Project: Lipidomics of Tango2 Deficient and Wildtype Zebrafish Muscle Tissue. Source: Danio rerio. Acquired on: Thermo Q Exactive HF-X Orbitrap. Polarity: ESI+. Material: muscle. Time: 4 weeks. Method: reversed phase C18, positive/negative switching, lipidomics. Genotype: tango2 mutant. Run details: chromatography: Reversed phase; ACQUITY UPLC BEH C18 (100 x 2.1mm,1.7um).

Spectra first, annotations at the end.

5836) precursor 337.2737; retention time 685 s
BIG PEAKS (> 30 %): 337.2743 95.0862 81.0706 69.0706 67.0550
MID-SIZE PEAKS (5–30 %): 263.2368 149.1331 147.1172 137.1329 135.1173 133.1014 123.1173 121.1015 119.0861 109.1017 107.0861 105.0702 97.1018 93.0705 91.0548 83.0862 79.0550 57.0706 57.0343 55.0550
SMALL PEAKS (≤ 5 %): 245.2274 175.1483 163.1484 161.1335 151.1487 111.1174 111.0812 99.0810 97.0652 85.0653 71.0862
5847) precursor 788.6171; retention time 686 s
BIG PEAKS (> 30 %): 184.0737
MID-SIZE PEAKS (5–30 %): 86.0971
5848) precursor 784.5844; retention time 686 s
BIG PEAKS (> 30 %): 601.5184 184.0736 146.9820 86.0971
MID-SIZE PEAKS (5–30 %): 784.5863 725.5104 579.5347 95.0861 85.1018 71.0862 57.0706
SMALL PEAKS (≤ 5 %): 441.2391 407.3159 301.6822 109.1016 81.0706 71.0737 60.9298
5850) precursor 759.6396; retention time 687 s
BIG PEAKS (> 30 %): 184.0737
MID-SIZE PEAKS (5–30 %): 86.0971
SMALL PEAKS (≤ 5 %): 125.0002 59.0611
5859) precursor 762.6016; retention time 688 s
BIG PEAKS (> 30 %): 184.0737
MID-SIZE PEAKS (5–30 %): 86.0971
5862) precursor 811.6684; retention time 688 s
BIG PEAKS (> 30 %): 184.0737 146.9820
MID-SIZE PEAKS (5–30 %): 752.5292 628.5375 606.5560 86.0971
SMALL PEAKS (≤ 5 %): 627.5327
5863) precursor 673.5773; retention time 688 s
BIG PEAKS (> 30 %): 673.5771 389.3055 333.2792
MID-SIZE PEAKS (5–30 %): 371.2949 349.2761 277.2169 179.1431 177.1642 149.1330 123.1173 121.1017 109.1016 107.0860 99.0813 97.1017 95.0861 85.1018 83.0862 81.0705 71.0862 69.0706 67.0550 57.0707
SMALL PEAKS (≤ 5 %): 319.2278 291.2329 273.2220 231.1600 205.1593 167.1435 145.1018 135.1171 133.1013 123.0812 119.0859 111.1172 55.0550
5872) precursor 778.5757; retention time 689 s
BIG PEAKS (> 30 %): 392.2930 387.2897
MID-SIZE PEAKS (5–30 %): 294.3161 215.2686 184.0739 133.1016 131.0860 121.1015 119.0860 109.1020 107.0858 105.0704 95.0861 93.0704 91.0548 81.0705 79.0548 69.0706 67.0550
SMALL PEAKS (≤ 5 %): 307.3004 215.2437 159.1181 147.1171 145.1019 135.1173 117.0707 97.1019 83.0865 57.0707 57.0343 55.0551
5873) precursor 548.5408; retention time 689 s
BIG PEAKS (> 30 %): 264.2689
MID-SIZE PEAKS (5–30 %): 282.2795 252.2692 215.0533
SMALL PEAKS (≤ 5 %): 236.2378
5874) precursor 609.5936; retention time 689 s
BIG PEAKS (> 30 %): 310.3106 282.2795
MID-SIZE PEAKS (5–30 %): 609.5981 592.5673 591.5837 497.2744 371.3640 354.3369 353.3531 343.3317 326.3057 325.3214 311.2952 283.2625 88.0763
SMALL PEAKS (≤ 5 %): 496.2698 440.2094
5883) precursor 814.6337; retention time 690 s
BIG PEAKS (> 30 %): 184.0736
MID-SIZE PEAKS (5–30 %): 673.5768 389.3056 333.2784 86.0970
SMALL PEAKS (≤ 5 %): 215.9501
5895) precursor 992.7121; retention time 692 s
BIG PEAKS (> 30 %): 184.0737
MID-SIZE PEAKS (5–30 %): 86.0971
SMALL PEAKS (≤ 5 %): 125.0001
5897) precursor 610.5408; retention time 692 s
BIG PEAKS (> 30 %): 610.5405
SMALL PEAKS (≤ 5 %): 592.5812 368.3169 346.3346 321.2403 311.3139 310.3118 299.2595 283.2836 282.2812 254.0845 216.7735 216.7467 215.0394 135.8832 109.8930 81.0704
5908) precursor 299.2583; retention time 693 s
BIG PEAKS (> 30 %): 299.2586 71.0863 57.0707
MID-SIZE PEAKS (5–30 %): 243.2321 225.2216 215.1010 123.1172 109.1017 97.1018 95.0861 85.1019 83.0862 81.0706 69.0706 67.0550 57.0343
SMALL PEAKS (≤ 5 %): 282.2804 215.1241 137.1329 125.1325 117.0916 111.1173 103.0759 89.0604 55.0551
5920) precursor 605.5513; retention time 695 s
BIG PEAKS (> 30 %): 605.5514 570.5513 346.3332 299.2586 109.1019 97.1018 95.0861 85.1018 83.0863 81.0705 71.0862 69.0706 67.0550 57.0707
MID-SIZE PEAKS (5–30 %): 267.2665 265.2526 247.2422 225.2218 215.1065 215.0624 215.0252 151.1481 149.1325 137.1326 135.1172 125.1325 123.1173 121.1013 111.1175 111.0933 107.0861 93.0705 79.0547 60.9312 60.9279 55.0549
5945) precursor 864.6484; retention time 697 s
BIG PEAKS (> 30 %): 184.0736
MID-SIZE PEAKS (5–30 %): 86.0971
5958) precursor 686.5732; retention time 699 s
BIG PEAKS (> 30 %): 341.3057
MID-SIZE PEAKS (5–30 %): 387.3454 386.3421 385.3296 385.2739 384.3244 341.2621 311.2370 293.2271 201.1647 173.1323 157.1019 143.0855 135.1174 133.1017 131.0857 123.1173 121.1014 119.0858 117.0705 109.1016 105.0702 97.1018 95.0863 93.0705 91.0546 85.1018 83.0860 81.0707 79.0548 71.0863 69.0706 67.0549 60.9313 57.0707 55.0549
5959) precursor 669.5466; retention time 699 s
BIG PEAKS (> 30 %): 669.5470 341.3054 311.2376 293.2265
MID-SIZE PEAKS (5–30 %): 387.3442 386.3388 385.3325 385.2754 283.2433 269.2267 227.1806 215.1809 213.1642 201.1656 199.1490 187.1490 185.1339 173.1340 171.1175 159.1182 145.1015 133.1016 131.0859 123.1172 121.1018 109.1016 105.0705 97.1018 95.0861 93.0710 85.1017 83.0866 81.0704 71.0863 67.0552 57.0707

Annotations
5836 (337.2737): Ion formula C21H37O3+; adduct and structure open.
Fragment ions: 55.0550: C4H7+; 57.0343: C3H5O+; 57.0706: C4H9+; 67.0550: C5H7+; 69.0706: C5H9+; 71.0862: C5H11+; 79.0550: C6H7+; 81.0706: C6H9+; 83.0862: C6H11+; 85.0653: C5H9O+; 91.0548: C7H7+; 93.0705: C7H9+; 95.0862: C7H11+; 97.0652: C6H9O+; 97.1018: C7H13+; 99.0810: C6H11O+; 105.0702: C8H9+; 107.0861: C8H11+; 109.1017: C8H13+; 111.0812: C7H11O+; 111.1174: C8H15+; 119.0861: C9H11+; 121.1015: C9H13+; 123.1173: C9H15+; 133.1014: C10H13+; 135.1173: C10H15+; 137.1329: C10H17+; 147.1172: C11H15+ (C10H22O3 lost); 149.1331: C11H17+ (C10H20O3 lost); 151.1487: C11H19+ (C10H18O3 lost); 161.1335: C12H17+ (C9H20O3 lost); 163.1484: C12H19+ (C9H18O3 lost); 175.1483: C13H19+ (C8H18O3 lost); 245.2274: C18H29+ (C3H8O3 lost); 337.2743: C21H37O3+ (precursor)
5847 (788.6171): PC 36:1, C44H86NO8P, [M+H]+; phosphatidylcholine by its class-specific fragments. Sum composition; the individual chains are not resolved.
Fragment ions: 86.0971: C5H12N+; 184.0737: C5H15NO4P+
5848 (784.5844): Tentative: PC 34:0 (C42H84NO8P, [M+Na]+). Sum composition; the individual chains are not resolved.
Fragment ions: 71.0862: C5H11+; 81.0706: C6H9+; 85.1018: C6H13+; 86.0971: C5H12N+; 95.0861: C7H11+; 109.1016: C8H13+; 146.9820: C2H5NaO4P+; 579.5347: C35H72NaO4+; 601.5184: C37H70NaO4+ (C5H14NO4P lost); 725.5104: C39H75NaO8P+ (C3H9N lost); 784.5863: C42H84NNaO8P+ (precursor)
5850 (759.6396): Lipid: SM 38:1;O2 (C43H87N2O6P, [M+H]+). Only the total of carbons and double bonds is known.
Fragment ions: 86.0971: C5H12N+; 184.0737: C5H15NO4P+
5859 (762.6016): [M+H]+ of PC 34:0, C42H84NO8P (rule-based lipid annotation).
Fragment ions: 86.0971: C5H12N+; 184.0737: C5H15NO4P+
5862 (811.6684): Lipid SM 42:3;O2 (C47H91N2O6P, [M+H]+); chains and positions are not fixed. (p = 0.90).
Fragment ions: 86.0971: C5H12N+; 184.0737: C5H15NO4P+
5863 (673.5773): Level 4: C43H76O5 | [M+H]+.
Fragment ions: 55.0550: C4H7+; 57.0707: C4H9+; 67.0550: C5H7+; 69.0706: C5H9+; 71.0862: C5H11+; 81.0705: C6H9+; 83.0862: C6H11+; 85.1018: C6H13+; 95.0861: C7H11+; 97.1017: C7H13+; 99.0813: C6H11O+; 107.0860: C8H11+; 109.1016: C8H13+; 119.0859: C9H11+; 121.1017: C9H13+; 123.0812: C8H11O+; 123.1173: C9H15+; 145.1018: C11H13+; 149.1330: C11H17+; 167.1435: C11H19O+; 177.1642: C13H21+; 179.1431: C12H19O+; 205.1593: C14H21O+; 277.2169: C18H29O2+; 333.2792: C22H37O2+; 349.2761: C22H37O3+; 371.2949: C25H39O2+; 389.3055: C25H41O3+; 673.5771: C43H77O5+ (precursor)
5872 (778.5757): Ion formula C45H81NO7P+; adduct and structure open. Class: Glycerophospholipids. (p = 1.00).
Fragment ions: 55.0551: C4H7+; 57.0707: C4H9+; 67.0550: C5H7+; 69.0706: C5H9+; 79.0548: C6H7+; 81.0705: C6H9+; 83.0865: C6H11+; 91.0548: C7H7+; 93.0704: C7H9+; 95.0861: C7H11+; 105.0704: C8H9+; 107.0858: C8H11+; 109.1020: C8H13+; 119.0860: C9H11+; 121.1015: C9H13+; 131.0860: C10H11+; 133.1016: C10H13+; 145.1019: C11H13+; 184.0739: C5H15NO4P+; 294.3161: C20H40N+; 387.2897: C25H39O3+; 392.2930: C20H43NO4P+
5873 (548.5408): Lipid: Cer 18:1;O2/18:0 (C36H71NO3, [M+H-H2O]+).
Fragment ions: 252.2692: C17H34N+; 264.2689: C18H34N+; 282.2795: C18H36NO+
5874 (609.5936): Likely formula C38H76N2O3 ([M+H]+, ion C38H77N2O3+). Class: Fatty Acyls.
Fragment ions: 88.0763: C4H10NO+; 282.2795: C18H36NO+; 310.3106: C20H40NO+; 311.2952: C20H39O2+; 326.3057: C20H40NO2+; 353.3531: C22H45N2O+; 354.3369: C22H44NO2+; 371.3640: C22H47N2O2+; 591.5837: C38H75N2O2+ (H2O lost); 592.5673: C38H74NO3+ (NH3 lost); 609.5981: C38H77N2O3+ (precursor)
5883 (814.6337): Fragments are those of a phosphatidylcholine. Mass fits PC 38:2, C46H88NO8P, as [M+H]+. Only the total of carbons and double bonds is known.
Fragment ions: 86.0970: C5H12N+; 184.0736: C5H15NO4P+; 389.3056: C25H41O3+; 673.5768: C43H77O5+ (C3H12NO3P lost)
5895 (992.7121): Likely formula C60H98NO8P ([M+H]+, ion C60H99NO8P+). (p = 0.92).
Fragment ions: 86.0971: C5H12N+; 184.0737: C5H15NO4P+
5897 (610.5408): Unknown.
5908 (299.2583): Ion formula C18H35O3+; adduct and structure open. Co-elutes with 5920, which gives this ion as a fragment: possibly formed in the source.
Fragment ions: 55.0551: C4H7+; 57.0343: C3H5O+; 57.0707: C4H9+; 67.0550: C5H7+; 69.0706: C5H9+; 71.0863: C5H11+; 81.0706: C6H9+; 83.0862: C6H11+; 85.1019: C6H13+; 95.0861: C7H11+; 97.1018: C7H13+; 103.0759: C5H11O2+ (C13H24O lost); 109.1017: C8H13+ (C10H22O3 lost); 111.1173: C8H15+ (C10H20O3 lost); 123.1172: C9H15+ (C9H20O3 lost); 137.1329: C10H17+ (C8H18O3 lost); 225.2216: C15H29O+ (C3H6O2 lost); 243.2321: C15H31O2+ (C3H4O lost); 299.2586: C18H35O3+ (precursor)
5920 (605.5513): Likely formula C39H74O5 ([M+H-H2O]+, ion C39H73O4+). (p = 0.92).
Fragment ions: 55.0549: C4H7+; 57.0707: C4H9+; 67.0550: C5H7+; 69.0706: C5H9+; 71.0862: C5H11+; 79.0547: C6H7+; 81.0705: C6H9+; 83.0863: C6H11+; 85.1018: C6H13+; 93.0705: C7H9+; 95.0861: C7H11+; 97.1018: C7H13+; 107.0861: C8H11+; 109.1019: C8H13+; 111.1175: C8H15+; 121.1013: C9H13+; 123.1173: C9H15+; 125.1325: C9H17+; 135.1172: C10H15+; 137.1326: C10H17+; 149.1325: C11H17+; 151.1481: C11H19+; 225.2218: C15H29O+; 247.2422: C18H31+; 299.2586: C18H35O3+; 605.5514: C39H73O4+ (precursor)
5945 (864.6484): Likely formula C50H90NO8P ([M+H]+, ion C50H91NO8P+). Class: Glycerophospholipids.
Fragment ions: 86.0971: C5H12N+; 184.0736: C5H15NO4P+
5958 (686.5732): Ion formula C43H76NO5+; adduct and structure open. Class: Glycerolipids. (p = 1.00).
Fragment ions: 55.0549: C4H7+; 57.0707: C4H9+; 67.0549: C5H7+; 69.0706: C5H9+; 71.0863: C5H11+; 79.0548: C6H7+; 81.0707: C6H9+; 83.0860: C6H11+; 85.1018: C6H13+; 91.0546: C7H7+; 93.0705: C7H9+; 95.0863: C7H11+; 97.1018: C7H13+; 105.0702: C8H9+; 109.1016: C8H13+; 117.0705: C9H9+; 119.0858: C9H11+; 121.1014: C9H13+; 123.1173: C9H15+; 131.0857: C10H11+; 133.1017: C10H13+; 135.1174: C10H15+; 143.0855: C11H11+; 157.1019: C12H13+; 173.1323: C13H17+; 201.1647: C15H21+; 293.2271: C22H29+; 341.3057: C21H41O3+; 385.2739: C25H37O3+; 386.3421: C26H44NO+
5959 (669.5466): Tentative: DG 18:0_22:6 (C43H72O5, [M+H]+). Double-bond positions are not determined.
Fragment ions: 95.0861: C7H11+; 97.1018: C7H13+; 109.1016: C8H13+; 121.1018: C9H13+; 123.1172: C9H15+; 131.0859: C10H11+; 133.1016: C10H13+; 145.1015: C11H13+; 159.1182: C12H15+; 171.1175: C13H15+; 173.1340: C13H17+; 185.1339: C14H17+; 187.1490: C14H19+; 199.1490: C15H19+; 201.1656: C15H21+; 213.1642: C16H21+; 215.1809: C16H23+; 227.1806: C17H23+; 269.2267: C20H29+; 283.2433: C21H31+; 293.2265: C22H29+; 311.2376: C22H31O+; 341.3054: C21H41O3+; 385.2754: C25H37O3+; 669.5470: C43H73O5+ (precursor)
